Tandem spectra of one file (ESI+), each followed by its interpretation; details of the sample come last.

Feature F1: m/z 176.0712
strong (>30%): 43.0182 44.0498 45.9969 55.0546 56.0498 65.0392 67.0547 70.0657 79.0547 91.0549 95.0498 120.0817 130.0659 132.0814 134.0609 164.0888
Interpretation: Composition C10H10NO2+; not identified further. Estimated probability 0.99. Collision energy 90.
Peak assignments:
43.0182 C2H3O+
44.0498 C2H6N+
55.0546 C4H7+
56.0498 C3H6N+
65.0392 C5H5+
67.0547 C5H7+
79.0547 C6H7+ (C4H3NO2 lost)
91.0549 C7H7+ (C3H3NO2 lost)
95.0498 C6H7O+ (C4H3NO lost)
120.0817 C8H10N+ (C2O2 lost)
130.0659 C9H8N+ (CH2O2 lost)
132.0814 C9H10N+ (CO2 lost)
134.0609 C8H8NO+ (C2H2O lost)

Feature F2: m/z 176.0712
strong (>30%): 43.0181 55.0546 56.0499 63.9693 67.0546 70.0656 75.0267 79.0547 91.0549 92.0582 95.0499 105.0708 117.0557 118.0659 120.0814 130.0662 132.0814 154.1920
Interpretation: Composition C10H10NO2+; not identified further. Estimated probability 0.93. Collision energy 90.
Peak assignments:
43.0181 C2H3O+
55.0546 C4H7+
56.0499 C3H6N+
67.0546 C5H7+
79.0547 C6H7+ (C4H3NO2 lost)
91.0549 C7H7+ (C3H3NO2 lost)
95.0499 C6H7O+ (C4H3NO lost)
105.0708 C8H9+ (C2HNO2 lost)
118.0659 C8H8N+ (C2H2O2 lost)
120.0814 C8H10N+ (C2O2 lost)
130.0662 C9H8N+ (CH2O2 lost)
132.0814 C9H10N+ (CO2 lost)

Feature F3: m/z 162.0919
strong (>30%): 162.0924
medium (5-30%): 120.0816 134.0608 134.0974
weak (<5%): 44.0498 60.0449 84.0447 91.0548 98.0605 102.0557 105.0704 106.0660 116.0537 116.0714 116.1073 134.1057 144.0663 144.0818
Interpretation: Composition C10H12NO+; not identified further. Estimated probability 1.00. Collision energy 40.
Peak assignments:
44.0498 C2H6N+
60.0449 C2H6NO+
84.0447 C4H6NO+ (C6H6 lost)
91.0548 C7H7+ (C3H5NO lost)
98.0605 C5H8NO+ (C5H4 lost)
105.0704 C8H9+ (C2H3NO lost)
106.0660 C7H8N+ (C3H4O lost)
120.0816 C8H10N+ (C2H2O lost)
134.0608 C8H8NO+ (C2H4 lost)
134.0974 C9H12N+ (CO lost)
144.0818 C10H10N+ (H2O lost)
162.0924 C10H12NO+ (precursor)

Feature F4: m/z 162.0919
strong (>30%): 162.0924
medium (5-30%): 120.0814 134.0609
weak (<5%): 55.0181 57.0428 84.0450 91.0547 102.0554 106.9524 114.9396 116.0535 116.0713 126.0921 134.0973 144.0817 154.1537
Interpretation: C10H12NO+; most likely C10H11NO as [M+H]+. No structure assigned. Estimated probability 0.92. Collision energy 40.
Peak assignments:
55.0181 C3H3O+
84.0450 C4H6NO+ (C6H6 lost)
91.0547 C7H7+ (C3H5NO lost)
120.0814 C8H10N+ (C2H2O lost)
134.0609 C8H8NO+ (C2H4 lost)
134.0973 C9H12N+ (CO lost)
144.0817 C10H10N+ (H2O lost)
162.0924 C10H12NO+ (precursor)
Possible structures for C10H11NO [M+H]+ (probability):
1-ethenyl-5,6-dihydro-4H-indol-2-one, C=CN1C(=O)C=C2CCCC=C21, p=0.10
2,4,5,5a-tetrahydro-2-benzazepin-3-one, O=C1CCC2C=CC=CC2=CN1, p=0.09
not listed, p=0.81

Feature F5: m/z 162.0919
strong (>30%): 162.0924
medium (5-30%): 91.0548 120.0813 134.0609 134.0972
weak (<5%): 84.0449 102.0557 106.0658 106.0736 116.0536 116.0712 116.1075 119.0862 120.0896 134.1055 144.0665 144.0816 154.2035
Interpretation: Composition C10H12NO+; not identified further. Estimated probability 1.00. Collision energy 40.
Peak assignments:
84.0449 C4H6NO+ (C6H6 lost)
91.0548 C7H7+ (C3H5NO lost)
106.0658 C7H8N+ (C3H4O lost)
119.0862 C9H11+ (HNCO lost)
120.0813 C8H10N+ (C2H2O lost)
134.0609 C8H8NO+ (C2H4 lost)
134.0972 C9H12N+ (CO lost)
144.0816 C10H10N+ (H2O lost)
162.0924 C10H12NO+ (precursor)

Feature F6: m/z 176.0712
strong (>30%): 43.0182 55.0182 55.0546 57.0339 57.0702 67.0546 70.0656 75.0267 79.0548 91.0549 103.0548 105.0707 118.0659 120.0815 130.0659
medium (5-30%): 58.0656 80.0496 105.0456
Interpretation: Composition C10H10NO2+; not identified further. Estimated probability 1.00. Collision energy 90.
Peak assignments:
43.0182 C2H3O+
55.0182 C3H3O+
55.0546 C4H7+
57.0339 C3H5O+
67.0546 C5H7+
79.0548 C6H7+ (C4H3NO2 lost)
80.0496 C5H6N+ (C5H4O2 lost)
91.0549 C7H7+ (C3H3NO2 lost)
103.0548 C8H7+ (C2H3NO2 lost)
105.0707 C8H9+ (C2HNO2 lost)
118.0659 C8H8N+ (C2H2O2 lost)
120.0815 C8H10N+ (C2O2 lost)
130.0659 C9H8N+ (CH2O2 lost)

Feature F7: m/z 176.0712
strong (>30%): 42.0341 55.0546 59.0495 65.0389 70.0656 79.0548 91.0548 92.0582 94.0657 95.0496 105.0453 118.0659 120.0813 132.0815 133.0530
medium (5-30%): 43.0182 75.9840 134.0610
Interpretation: Composition C10H10NO2+; not identified further. Estimated probability 0.93. Collision energy 90.
Peak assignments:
42.0341 C2H4N+
43.0182 C2H3O+
55.0546 C4H7+
65.0389 C5H5+
79.0548 C6H7+ (C4H3NO2 lost)
91.0548 C7H7+ (C3H3NO2 lost)
94.0657 C6H8N+ (C4H2O2 lost)
95.0496 C6H7O+ (C4H3NO lost)
118.0659 C8H8N+ (C2H2O2 lost)
120.0813 C8H10N+ (C2O2 lost)
132.0815 C9H10N+ (CO2 lost)
133.0530 C8H7NO+•
134.0610 C8H8NO+ (C2H2O lost)

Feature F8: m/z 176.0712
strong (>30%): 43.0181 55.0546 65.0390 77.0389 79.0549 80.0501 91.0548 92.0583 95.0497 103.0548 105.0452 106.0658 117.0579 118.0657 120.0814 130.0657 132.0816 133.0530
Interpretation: Composition C10H10NO2+; not identified further. Estimated probability 1.00. Collision energy 90.
Peak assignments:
43.0181 C2H3O+
55.0546 C4H7+
65.0390 C5H5+
77.0389 C6H5+ (C4H5NO2 lost)
79.0549 C6H7+ (C4H3NO2 lost)
80.0501 C5H6N+ (C5H4O2 lost)
91.0548 C7H7+ (C3H3NO2 lost)
95.0497 C6H7O+ (C4H3NO lost)
103.0548 C8H7+ (C2H3NO2 lost)
106.0658 C7H8N+ (C3H2O2 lost)
117.0579 C8H7N+•
118.0657 C8H8N+ (C2H2O2 lost)
120.0814 C8H10N+ (C2O2 lost)
130.0657 C9H8N+ (CH2O2 lost)
132.0816 C9H10N+ (CO2 lost)
133.0530 C8H7NO+•

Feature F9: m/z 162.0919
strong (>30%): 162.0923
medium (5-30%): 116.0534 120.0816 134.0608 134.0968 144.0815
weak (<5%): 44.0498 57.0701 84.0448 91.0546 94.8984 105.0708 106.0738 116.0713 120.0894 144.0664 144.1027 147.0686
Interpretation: Composition C10H12NO+; not identified further. Estimated probability 1.00. Collision energy 40.
Peak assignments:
44.0498 C2H6N+
57.0701 C4H9+
84.0448 C4H6NO+ (C6H6 lost)
91.0546 C7H7+ (C3H5NO lost)
105.0708 C8H9+ (C2H3NO lost)
120.0816 C8H10N+ (C2H2O lost)
134.0608 C8H8NO+ (C2H4 lost)
134.0968 C9H12N+ (CO lost)
144.0815 C10H10N+ (H2O lost)
147.0686 C9H9NO+•
162.0923 C10H12NO+ (precursor)

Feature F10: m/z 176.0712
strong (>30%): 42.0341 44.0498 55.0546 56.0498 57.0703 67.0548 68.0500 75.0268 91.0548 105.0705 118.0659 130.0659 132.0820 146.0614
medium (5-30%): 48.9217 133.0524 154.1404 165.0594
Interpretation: Composition C10H10NO2+; not identified further. Estimated probability 0.94. Collision energy 90.
Peak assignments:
42.0341 C2H4N+
44.0498 C2H6N+
55.0546 C4H7+
56.0498 C3H6N+
67.0548 C5H7+
68.0500 C4H6N+
91.0548 C7H7+ (C3H3NO2 lost)
105.0705 C8H9+ (C2HNO2 lost)
118.0659 C8H8N+ (C2H2O2 lost)
130.0659 C9H8N+ (CH2O2 lost)
132.0820 C9H10N+ (CO2 lost)
133.0524 C8H7NO+•
146.0614 C9H8NO+ (CH2O lost)

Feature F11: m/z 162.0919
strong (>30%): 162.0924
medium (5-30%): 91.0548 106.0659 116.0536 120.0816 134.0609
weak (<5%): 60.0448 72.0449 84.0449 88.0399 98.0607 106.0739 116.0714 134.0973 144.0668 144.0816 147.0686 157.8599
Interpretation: Composition C10H12NO+; not identified further. Estimated probability 1.00. Collision energy 40.
Peak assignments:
60.0448 C2H6NO+
72.0449 C3H6NO+ (C7H6 lost)
84.0449 C4H6NO+ (C6H6 lost)
91.0548 C7H7+ (C3H5NO lost)
98.0607 C5H8NO+ (C5H4 lost)
106.0659 C7H8N+ (C3H4O lost)
120.0816 C8H10N+ (C2H2O lost)
134.0609 C8H8NO+ (C2H4 lost)
134.0973 C9H12N+ (CO lost)
144.0816 C10H10N+ (H2O lost)
147.0686 C9H9NO+•
162.0924 C10H12NO+ (precursor)

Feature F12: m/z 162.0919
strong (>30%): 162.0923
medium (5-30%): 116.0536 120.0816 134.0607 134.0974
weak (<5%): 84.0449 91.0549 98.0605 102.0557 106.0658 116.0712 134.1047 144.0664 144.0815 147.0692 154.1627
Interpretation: Composition C10H12NO+; not identified further. Estimated probability 1.00. Collision energy 40.
Peak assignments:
84.0449 C4H6NO+ (C6H6 lost)
91.0549 C7H7+ (C3H5NO lost)
98.0605 C5H8NO+ (C5H4 lost)
106.0658 C7H8N+ (C3H4O lost)
120.0816 C8H10N+ (C2H2O lost)
134.0607 C8H8NO+ (C2H4 lost)
134.0974 C9H12N+ (CO lost)
144.0815 C10H10N+ (H2O lost)
147.0692 C9H9NO+•
162.0923 C10H12NO+ (precursor)

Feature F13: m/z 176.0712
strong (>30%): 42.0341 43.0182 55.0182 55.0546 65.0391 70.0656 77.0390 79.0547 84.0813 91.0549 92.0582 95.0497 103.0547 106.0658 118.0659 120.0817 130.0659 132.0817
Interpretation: Composition C10H10NO2+; not identified further. Estimated probability 1.00. Collision energy 90.
Peak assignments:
42.0341 C2H4N+
43.0182 C2H3O+
55.0182 C3H3O+
55.0546 C4H7+
65.0391 C5H5+
77.0390 C6H5+ (C4H5NO2 lost)
79.0547 C6H7+ (C4H3NO2 lost)
91.0549 C7H7+ (C3H3NO2 lost)
95.0497 C6H7O+ (C4H3NO lost)
103.0547 C8H7+ (C2H3NO2 lost)
106.0658 C7H8N+ (C3H2O2 lost)
118.0659 C8H8N+ (C2H2O2 lost)
120.0817 C8H10N+ (C2O2 lost)
130.0659 C9H8N+ (CH2O2 lost)
132.0817 C9H10N+ (CO2 lost)

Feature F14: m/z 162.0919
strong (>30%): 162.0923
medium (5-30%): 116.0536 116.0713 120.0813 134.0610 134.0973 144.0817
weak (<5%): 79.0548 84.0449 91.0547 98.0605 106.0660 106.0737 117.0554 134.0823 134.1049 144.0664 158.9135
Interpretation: Composition C10H12NO+; not identified further. Estimated probability 1.00. Collision energy 40.
Peak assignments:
79.0548 C6H7+ (C4H5NO lost)
84.0449 C4H6NO+ (C6H6 lost)
91.0547 C7H7+ (C3H5NO lost)
98.0605 C5H8NO+ (C5H4 lost)
106.0660 C7H8N+ (C3H4O lost)
120.0813 C8H10N+ (C2H2O lost)
134.0610 C8H8NO+ (C2H4 lost)
134.0973 C9H12N+ (CO lost)
144.0817 C10H10N+ (H2O lost)
162.0923 C10H12NO+ (precursor)

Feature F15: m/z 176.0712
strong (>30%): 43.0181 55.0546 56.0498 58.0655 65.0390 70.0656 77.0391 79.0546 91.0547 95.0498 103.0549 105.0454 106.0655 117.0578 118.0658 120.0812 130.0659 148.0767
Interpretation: Composition C10H10NO2+; not identified further. Estimated probability 1.00. Collision energy 90.
Peak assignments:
43.0181 C2H3O+
55.0546 C4H7+
56.0498 C3H6N+
65.0390 C5H5+
77.0391 C6H5+ (C4H5NO2 lost)
79.0546 C6H7+ (C4H3NO2 lost)
91.0547 C7H7+ (C3H3NO2 lost)
95.0498 C6H7O+ (C4H3NO lost)
103.0549 C8H7+ (C2H3NO2 lost)
106.0655 C7H8N+ (C3H2O2 lost)
117.0578 C8H7N+•
118.0658 C8H8N+ (C2H2O2 lost)
120.0812 C8H10N+ (C2O2 lost)
130.0659 C9H8N+ (CH2O2 lost)
148.0767 C9H10NO+ (CO lost)

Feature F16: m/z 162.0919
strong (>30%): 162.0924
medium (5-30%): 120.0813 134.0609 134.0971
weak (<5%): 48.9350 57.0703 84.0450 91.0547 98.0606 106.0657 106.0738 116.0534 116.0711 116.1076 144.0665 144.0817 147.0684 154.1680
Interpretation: Composition C10H12NO+; not identified further. Estimated probability 1.00. Collision energy 40.
Peak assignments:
57.0703 C4H9+
84.0450 C4H6NO+ (C6H6 lost)
91.0547 C7H7+ (C3H5NO lost)
98.0606 C5H8NO+ (C5H4 lost)
106.0657 C7H8N+ (C3H4O lost)
120.0813 C8H10N+ (C2H2O lost)
134.0609 C8H8NO+ (C2H4 lost)
134.0971 C9H12N+ (CO lost)
144.0817 C10H10N+ (H2O lost)
147.0684 C9H9NO+•
162.0924 C10H12NO+ (precursor)

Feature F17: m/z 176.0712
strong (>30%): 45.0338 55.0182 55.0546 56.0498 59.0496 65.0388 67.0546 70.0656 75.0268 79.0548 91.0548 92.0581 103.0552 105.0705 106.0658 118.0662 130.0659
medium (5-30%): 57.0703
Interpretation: Composition C10H10NO2+; not identified further. Estimated probability 0.99. Collision energy 90.
Peak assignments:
45.0338 C2H5O+
55.0182 C3H3O+
55.0546 C4H7+
56.0498 C3H6N+
65.0388 C5H5+
67.0546 C5H7+
79.0548 C6H7+ (C4H3NO2 lost)
91.0548 C7H7+ (C3H3NO2 lost)
103.0552 C8H7+ (C2H3NO2 lost)
105.0705 C8H9+ (C2HNO2 lost)
106.0658 C7H8N+ (C3H2O2 lost)
118.0662 C8H8N+ (C2H2O2 lost)
130.0659 C9H8N+ (CH2O2 lost)

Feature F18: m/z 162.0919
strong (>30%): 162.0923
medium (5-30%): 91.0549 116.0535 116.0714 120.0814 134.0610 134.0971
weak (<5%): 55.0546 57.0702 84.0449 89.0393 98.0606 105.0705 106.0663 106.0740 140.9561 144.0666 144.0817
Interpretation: Composition C10H12NO+; not identified further. Estimated probability 1.00. Collision energy 40.
Peak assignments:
55.0546 C4H7+
57.0702 C4H9+
84.0449 C4H6NO+ (C6H6 lost)
89.0393 C7H5+ (C3H7NO lost)
91.0549 C7H7+ (C3H5NO lost)
98.0606 C5H8NO+ (C5H4 lost)
105.0705 C8H9+ (C2H3NO lost)
106.0663 C7H8N+ (C3H4O lost)
120.0814 C8H10N+ (C2H2O lost)
134.0610 C8H8NO+ (C2H4 lost)
134.0971 C9H12N+ (CO lost)
144.0817 C10H10N+ (H2O lost)
162.0923 C10H12NO+ (precursor)

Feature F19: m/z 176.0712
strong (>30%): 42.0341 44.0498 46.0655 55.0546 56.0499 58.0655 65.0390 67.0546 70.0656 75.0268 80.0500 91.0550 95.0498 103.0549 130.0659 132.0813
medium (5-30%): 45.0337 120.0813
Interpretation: Composition C10H10NO2+; not identified further. Estimated probability 0.99. Collision energy 90.
Peak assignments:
42.0341 C2H4N+
44.0498 C2H6N+
45.0337 C2H5O+
55.0546 C4H7+
56.0499 C3H6N+
65.0390 C5H5+
67.0546 C5H7+
80.0500 C5H6N+ (C5H4O2 lost)
91.0550 C7H7+ (C3H3NO2 lost)
95.0498 C6H7O+ (C4H3NO lost)
103.0549 C8H7+ (C2H3NO2 lost)
120.0813 C8H10N+ (C2O2 lost)
130.0659 C9H8N+ (CH2O2 lost)
132.0813 C9H10N+ (CO2 lost)

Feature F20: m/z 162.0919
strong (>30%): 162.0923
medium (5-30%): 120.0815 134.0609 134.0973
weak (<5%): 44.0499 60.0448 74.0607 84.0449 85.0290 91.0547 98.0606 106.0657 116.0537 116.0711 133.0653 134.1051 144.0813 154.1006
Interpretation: Composition C10H12NO+; not identified further. Estimated probability 1.00. Collision energy 40.
Peak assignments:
44.0499 C2H6N+
60.0448 C2H6NO+
74.0607 C3H8NO+ (C7H4 lost)
84.0449 C4H6NO+ (C6H6 lost)
91.0547 C7H7+ (C3H5NO lost)
98.0606 C5H8NO+ (C5H4 lost)
106.0657 C7H8N+ (C3H4O lost)
120.0815 C8H10N+ (C2H2O lost)
133.0653 C9H9O+ (CH3N lost)
134.0609 C8H8NO+ (C2H4 lost)
134.0973 C9H12N+ (CO lost)
144.0813 C10H10N+ (H2O lost)
162.0923 C10H12NO+ (precursor)

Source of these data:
MS platform: Thermo Orbitrap Exploris 480
Preparation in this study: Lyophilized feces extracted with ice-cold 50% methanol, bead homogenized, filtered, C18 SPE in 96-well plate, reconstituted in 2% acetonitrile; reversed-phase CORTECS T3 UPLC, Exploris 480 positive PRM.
Clinical group: ME/CFS patient
Material: feces
Extract: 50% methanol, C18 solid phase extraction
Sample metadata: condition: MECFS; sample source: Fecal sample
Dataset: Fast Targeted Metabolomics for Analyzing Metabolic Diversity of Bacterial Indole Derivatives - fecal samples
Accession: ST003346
